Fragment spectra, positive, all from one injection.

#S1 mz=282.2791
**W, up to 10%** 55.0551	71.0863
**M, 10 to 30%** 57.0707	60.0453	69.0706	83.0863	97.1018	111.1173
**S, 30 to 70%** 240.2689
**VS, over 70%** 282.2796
Ion formula C18H36NO+; adduct and structure open. (p = 1.00). tR 11.9 min.
Chance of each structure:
- N-[(E)-hexadec-2-enyl]acetamide, CCCCCCCCCCCCCC=CCNC(C)=O as [M+H]+: 0.44
- N-[(2S,3R)-3-hydroxyhexadecan-2-yl]acetamide, CCCCCCCCCCCCCC(O)C(C)NC(C)=O as [M+H-H2O]+: 0.08
- not listed: 0.48
Peak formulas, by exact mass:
- 55.0551 C4H7+
- 57.0707 C4H9+
- 60.0453 C2H6NO+
- 69.0706 C5H9+
- 71.0863 C5H11+
- 83.0863 C6H11+
- 97.1018 C7H13+
- 111.1173 C8H15+
- 240.2689 C16H34N+ loss of C2H2O
- 282.2796 C18H36NO+ (precursor)

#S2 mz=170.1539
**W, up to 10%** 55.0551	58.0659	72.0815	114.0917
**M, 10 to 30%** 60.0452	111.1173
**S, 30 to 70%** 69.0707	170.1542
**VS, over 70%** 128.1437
Ion formula C10H20NO+; adduct and structure open. (p = 1.00). tR 11.8 min.
Peak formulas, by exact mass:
- 60.0452 C2H6NO+
- 69.0707 C5H9+
- 111.1173 C8H15+ loss of C2H5NO
- 128.1437 C8H18N+ loss of C2H2O
- 170.1542 C10H20NO+ (precursor)

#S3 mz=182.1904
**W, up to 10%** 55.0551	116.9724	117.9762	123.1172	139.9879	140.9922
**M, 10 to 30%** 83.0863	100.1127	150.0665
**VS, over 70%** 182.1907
Ion formula C12H24N+; adduct and structure open. Class: Organonitrogen compounds. (p = 1.00). tR 11.8 min.
Peak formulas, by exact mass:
- 55.0551 C4H7+
- 83.0863 C6H11+ loss of C6H13N
- 100.1127 C6H14N+ loss of C6H10
- 123.1172 C9H15+ loss of C3H9N
- 182.1907 C12H24N+ (precursor)

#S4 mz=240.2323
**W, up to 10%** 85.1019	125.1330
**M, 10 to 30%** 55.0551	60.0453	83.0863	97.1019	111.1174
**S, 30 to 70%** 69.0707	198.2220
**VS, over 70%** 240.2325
Ion formula C15H30NO+; adduct and structure open. (p = 1.00). tR 11.8 min.
Peak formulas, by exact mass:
- 55.0551 C4H7+
- 60.0453 C2H6NO+
- 69.0707 C5H9+
- 83.0863 C6H11+
- 85.1019 C6H13+
- 97.1019 C7H13+
- 111.1174 C8H15+
- 125.1330 C9H17+
- 198.2220 C13H28N+ loss of C2H2O
- 240.2325 C15H30NO+ (precursor)

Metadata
Organism: Homo sapiens
MS platform: Q Exactive
Study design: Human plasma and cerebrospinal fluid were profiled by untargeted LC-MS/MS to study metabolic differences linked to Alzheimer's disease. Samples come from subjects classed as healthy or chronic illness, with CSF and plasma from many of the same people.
This injection: material: blood plasma; extract: methanol-water (4:1); clinical group: healthy; method: C18 reverse phase, positive mode, Q Exactive
Project: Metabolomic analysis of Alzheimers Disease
